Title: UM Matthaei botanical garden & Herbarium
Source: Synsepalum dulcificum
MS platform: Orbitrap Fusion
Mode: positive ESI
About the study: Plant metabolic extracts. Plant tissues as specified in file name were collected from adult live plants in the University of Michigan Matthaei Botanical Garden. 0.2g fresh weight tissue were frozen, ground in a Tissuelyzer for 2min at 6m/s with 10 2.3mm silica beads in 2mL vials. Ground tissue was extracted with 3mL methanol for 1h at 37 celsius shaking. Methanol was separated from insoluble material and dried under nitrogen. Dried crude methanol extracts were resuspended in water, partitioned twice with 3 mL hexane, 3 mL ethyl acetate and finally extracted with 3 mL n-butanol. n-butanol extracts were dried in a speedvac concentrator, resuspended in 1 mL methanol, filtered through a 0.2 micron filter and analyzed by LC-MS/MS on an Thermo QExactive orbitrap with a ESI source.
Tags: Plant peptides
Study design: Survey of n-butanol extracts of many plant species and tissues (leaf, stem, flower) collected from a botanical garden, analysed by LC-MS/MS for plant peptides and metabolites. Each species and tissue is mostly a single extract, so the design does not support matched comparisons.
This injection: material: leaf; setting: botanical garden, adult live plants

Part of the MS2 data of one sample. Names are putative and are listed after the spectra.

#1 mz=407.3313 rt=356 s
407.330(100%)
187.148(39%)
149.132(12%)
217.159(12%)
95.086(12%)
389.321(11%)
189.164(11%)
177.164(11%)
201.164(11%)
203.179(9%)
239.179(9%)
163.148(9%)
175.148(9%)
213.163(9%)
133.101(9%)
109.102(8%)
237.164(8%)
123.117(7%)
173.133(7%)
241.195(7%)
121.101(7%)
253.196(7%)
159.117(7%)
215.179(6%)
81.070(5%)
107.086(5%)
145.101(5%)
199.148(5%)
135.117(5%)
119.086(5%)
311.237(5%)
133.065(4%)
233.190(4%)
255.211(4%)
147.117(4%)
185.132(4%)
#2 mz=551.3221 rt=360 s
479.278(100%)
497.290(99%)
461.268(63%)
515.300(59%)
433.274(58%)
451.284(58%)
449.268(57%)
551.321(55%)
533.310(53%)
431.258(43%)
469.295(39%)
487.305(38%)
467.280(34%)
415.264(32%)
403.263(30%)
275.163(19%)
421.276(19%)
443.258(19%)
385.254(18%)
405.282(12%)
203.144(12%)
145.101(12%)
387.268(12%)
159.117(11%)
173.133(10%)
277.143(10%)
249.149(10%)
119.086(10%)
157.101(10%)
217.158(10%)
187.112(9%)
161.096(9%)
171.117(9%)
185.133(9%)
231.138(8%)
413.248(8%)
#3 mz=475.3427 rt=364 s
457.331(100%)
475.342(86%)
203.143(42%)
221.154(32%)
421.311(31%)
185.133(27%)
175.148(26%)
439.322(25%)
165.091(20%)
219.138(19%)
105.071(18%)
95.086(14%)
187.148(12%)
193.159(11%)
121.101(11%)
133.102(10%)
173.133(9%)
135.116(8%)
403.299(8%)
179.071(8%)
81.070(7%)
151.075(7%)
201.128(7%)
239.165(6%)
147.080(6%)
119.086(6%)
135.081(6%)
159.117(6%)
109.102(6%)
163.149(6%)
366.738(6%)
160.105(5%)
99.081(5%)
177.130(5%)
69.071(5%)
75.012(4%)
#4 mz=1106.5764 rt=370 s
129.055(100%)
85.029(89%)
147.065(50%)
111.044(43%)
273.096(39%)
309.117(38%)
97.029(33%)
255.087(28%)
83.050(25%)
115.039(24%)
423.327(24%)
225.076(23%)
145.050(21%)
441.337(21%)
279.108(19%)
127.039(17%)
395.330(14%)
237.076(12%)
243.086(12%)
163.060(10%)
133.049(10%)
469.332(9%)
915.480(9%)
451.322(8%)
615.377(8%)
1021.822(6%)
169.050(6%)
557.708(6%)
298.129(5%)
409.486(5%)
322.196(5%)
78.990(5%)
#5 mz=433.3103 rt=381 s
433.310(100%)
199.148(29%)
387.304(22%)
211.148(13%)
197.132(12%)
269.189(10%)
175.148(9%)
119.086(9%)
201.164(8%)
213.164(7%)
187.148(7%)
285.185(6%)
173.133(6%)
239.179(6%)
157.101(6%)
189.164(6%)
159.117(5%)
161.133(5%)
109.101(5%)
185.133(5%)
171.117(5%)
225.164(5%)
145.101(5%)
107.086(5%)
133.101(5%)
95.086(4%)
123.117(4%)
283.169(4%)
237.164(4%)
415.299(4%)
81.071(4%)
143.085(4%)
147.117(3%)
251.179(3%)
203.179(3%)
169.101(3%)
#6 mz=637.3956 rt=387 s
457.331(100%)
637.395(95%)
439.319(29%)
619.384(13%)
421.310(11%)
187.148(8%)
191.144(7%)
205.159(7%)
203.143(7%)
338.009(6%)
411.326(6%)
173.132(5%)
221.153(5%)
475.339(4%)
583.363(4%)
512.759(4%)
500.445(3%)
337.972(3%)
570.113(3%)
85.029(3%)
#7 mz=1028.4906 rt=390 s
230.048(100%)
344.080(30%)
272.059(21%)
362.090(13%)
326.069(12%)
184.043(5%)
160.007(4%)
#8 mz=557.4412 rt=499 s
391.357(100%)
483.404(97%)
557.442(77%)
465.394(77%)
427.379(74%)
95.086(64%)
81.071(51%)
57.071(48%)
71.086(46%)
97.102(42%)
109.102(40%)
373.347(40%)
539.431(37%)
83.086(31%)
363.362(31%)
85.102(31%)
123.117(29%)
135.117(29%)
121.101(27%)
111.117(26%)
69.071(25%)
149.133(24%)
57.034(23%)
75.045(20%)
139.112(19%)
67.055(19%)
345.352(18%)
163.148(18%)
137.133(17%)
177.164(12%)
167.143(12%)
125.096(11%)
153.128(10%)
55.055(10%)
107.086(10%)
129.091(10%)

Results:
1 (407.3313): The ion is C29H43O+.
Assigned peaks: 81.070 = C6H9+; 95.086 = C7H11+; 107.086 = C8H11+; 109.102 = C8H13+; 119.086 = C9H11+; 121.101 = C9H13+; 123.117 = C9H15+; 133.065 = C9H9O+; 133.101 = C10H13+; 135.117 = C10H15+; 145.101 = C11H13+; 147.117 = C11H15+; 149.132 = C11H17+; 159.117 = C12H15+; 163.148 = C12H19+; 173.133 = C13H17+; 175.148 = C13H19+; 177.164 = C13H21+; 185.132 = C14H17+; 187.148 = C14H19+; 189.164 = C14H21+; 199.148 = C15H19+; 201.164 = C15H21+; 203.179 = C15H23+; 213.163 = C16H21+ (C13H22O lost); 215.179 = C16H23+ (C13H20O lost); 217.159 = C15H21O+ (C14H22 lost); 233.190 = C16H25O+ (C13H18 lost); 237.164 = C18H21+ (C11H22O lost); 239.179 = C18H23+ (C11H20O lost); 241.195 = C18H25+ (C11H18O lost); 253.196 = C19H25+ (C10H18O lost); 255.211 = C19H27+ (C10H16O lost); 311.237 = C22H31O+ (C7H12 lost); 389.321 = C29H41+ (H2O lost); 407.330 = C29H43O+ precursor
2 (551.3221): The ion is C30H47O9+.
Assigned peaks: 119.086 = C9H11+; 145.101 = C11H13+; 157.101 = C12H13+; 159.117 = C12H15+; 161.096 = C11H13O+; 171.117 = C13H15+; 173.133 = C13H17+; 185.133 = C14H17+; 187.112 = C13H15O+; 203.144 = C14H19O+; 217.158 = C15H21O+; 231.138 = C15H19O2+; 249.149 = C15H21O3+; 277.143 = C16H21O4+; 385.254 = C28H33O+ (C2H14O8 lost); 387.268 = C28H35O+ (C2H12O8 lost); 403.263 = C28H35O2+ (C2H12O7 lost); 415.264 = C29H35O2+ (CH12O7 lost); 421.276 = C28H37O3+ (C2H10O6 lost); 431.258 = C29H35O3+ (CH12O6 lost); 433.274 = C29H37O3+ (CH10O6 lost); 449.268 = C29H37O4+ (CH10O5 lost); 451.284 = C29H39O4+ (CH8O5 lost); 461.268 = C30H37O4+ (H10O5 lost); 467.280 = C29H39O5+ (CH8O4 lost); 469.295 = C29H41O5+ (CH6O4 lost); 479.278 = C30H39O5+ (H8O4 lost); 487.305 = C29H43O6+ (CH2O2 + H2O lost); 497.290 = C30H41O6+ (3 H2O lost); 515.300 = C30H43O7+ (2 H2O lost); 533.310 = C30H45O8+ (H2O lost); 551.321 = C30H47O9+ precursor
3 (475.3427): The ion is C29H47O5+.
Assigned peaks: 69.071 = C5H9+; 81.070 = C6H9+; 95.086 = C7H11+; 99.081 = C6H11O+; 105.071 = C8H9+; 109.102 = C8H13+; 119.086 = C9H11+; 121.101 = C9H13+; 133.102 = C10H13+; 135.081 = C9H11O+; 135.116 = C10H15+; 147.080 = C10H11O+; 151.075 = C9H11O2+; 159.117 = C12H15+; 163.149 = C12H19+; 165.091 = C10H13O2+; 173.133 = C13H17+; 175.148 = C13H19+; 179.071 = C10H11O3+; 185.133 = C14H17+; 187.148 = C14H19+; 193.159 = C13H21O+; 201.128 = C14H17O+; 203.143 = C14H19O+; 219.138 = C14H19O2+; 221.154 = C14H21O2+; 239.165 = C14H23O3+; 403.299 = C29H39O+ (H8O4 lost); 421.311 = C29H41O2+ (3 H2O lost); 439.322 = C29H43O3+ (2 H2O lost); 457.331 = C29H45O4+ (H2O lost); 475.342 = C29H47O5+ precursor
4 (1106.5764): C53H88NO23+; most likely C53H84O23 as [M+NH4]+. No structure assigned.
Ranked candidates for C53H84O23 [M+NH4]+: 7% CC1OC(OC2C(OC3COC(OC4CCC5(C)C(CCC6(C)C5CC=C5C7CC8(C)CC(OC8=O)C7(CO)C(O)CC56C)C4(C)C)C(OC4OC(CO)C(O)C(O)C4O)C3O)OC(CO)C(O)C2O)C(O)C(O)C1O; 3% CC1OC(OC2C(CO)OC(OCC3OC(OC(=O)C4CC(C)(C(=O)O)CC5C6=CCC7C8(C)CCC(OC9OCC(O)C(O)C9O)C(C)(C)C8CCC7(C)C6(C)CCC45)C(O)C(O)C3O)C(O)C2O)C(O)C(O)C1O; 90% other
Assigned peaks: 83.050 = C5H7O+; 85.029 = C4H5O2+; 97.029 = C5H5O2+; 111.044 = C6H7O2+; 115.039 = C5H7O3+; 127.039 = C6H7O3+; 129.055 = C6H9O3+; 133.049 = C5H9O4+; 145.050 = C6H9O4+; 147.065 = C6H11O4+; 163.060 = C6H11O5+; 169.050 = C8H9O4+; 225.076 = C11H13O5+; 237.076 = C12H13O5+; 243.086 = C11H15O6+; 255.087 = C12H15O6+; 273.096 = C12H17O7+; 279.108 = C11H19O8+; 298.129 = C14H20NO6+; 309.117 = C12H21O9+; 423.327 = C29H43O2+; 441.337 = C29H45O3+; 451.322 = C30H43O3+; 469.332 = C30H45O4+; 915.480 = C42H75O21+ (C11H13NO2 lost)
5 (433.3103): The ion is C30H41O2+.
Assigned peaks: 81.071 = C6H9+; 95.086 = C7H11+; 107.086 = C8H11+; 109.101 = C8H13+; 119.086 = C9H11+; 123.117 = C9H15+; 133.101 = C10H13+; 143.085 = C11H11+; 145.101 = C11H13+; 147.117 = C11H15+; 157.101 = C12H13+; 159.117 = C12H15+; 161.133 = C12H17+; 169.101 = C13H13+; 171.117 = C13H15+; 173.133 = C13H17+; 175.148 = C13H19+; 185.133 = C14H17+; 187.148 = C14H19+; 189.164 = C14H21+; 197.132 = C15H17+; 199.148 = C15H19+; 201.164 = C15H21+; 203.179 = C15H23+; 211.148 = C16H19+; 213.164 = C16H21+; 225.164 = C17H21+; 237.164 = C18H21+ (C12H20O2 lost); 239.179 = C18H23+ (C12H18O2 lost); 251.179 = C19H23+ (C11H18O2 lost); 269.189 = C19H25O+ (C11H16O lost); 283.169 = C19H23O2+ (C11H18 lost); 285.185 = C19H25O2+ (C11H16 lost); 387.304 = C29H39+ (CH2O2 lost); 415.299 = C30H39O+ (H2O lost); 433.310 = C30H41O2+ precursor
6 (637.3956): The ion is C35H57O10+.
Assigned peaks: 173.132 = C13H17+; 187.148 = C14H19+; 191.144 = C13H19O+; 203.143 = C14H19O+; 205.159 = C14H21O+; 221.153 = C14H21O2+; 411.326 = C28H43O2+; 457.331 = C29H45O4+ (C6H12O6 lost); 583.363 = C35H51O7+ (3 H2O lost); 619.384 = C35H55O9+ (H2O lost); 637.395 = C35H57O10+ precursor
7 (1028.4906): No annotation.
8 (557.4412): Ion formula probably C32H61O7+.
Assigned peaks: 55.055 = C4H7+; 57.034 = C3H5O+; 57.071 = C4H9+; 67.055 = C5H7+; 69.071 = C5H9+; 71.086 = C5H11+; 75.045 = C3H7O2+; 81.071 = C6H9+; 83.086 = C6H11+; 85.102 = C6H13+; 95.086 = C7H11+; 97.102 = C7H13+; 107.086 = C8H11+; 109.102 = C8H13+; 111.117 = C8H15+; 121.101 = C9H13+; 123.117 = C9H15+; 125.096 = C8H13O+; 129.091 = C7H13O2+; 135.117 = C10H15+; 137.133 = C10H17+; 139.112 = C9H15O+; 149.133 = C11H17+; 153.128 = C10H17O+; 163.148 = C12H19+; 167.143 = C11H19O+; 177.164 = C13H21+; 345.352 = C25H45+; 363.362 = C25H47O+ (C7H14O6 lost); 391.357 = C26H47O2+ (C6H14O5 lost); 427.379 = C26H51O4+ (C6H10O3 lost); 465.394 = C29H53O4+ (C3H8O3 lost); 483.404 = C29H55O5+ (C3H6O2 lost); 539.431 = C32H59O6+ (H2O lost); 557.442 = C32H61O7+ precursor
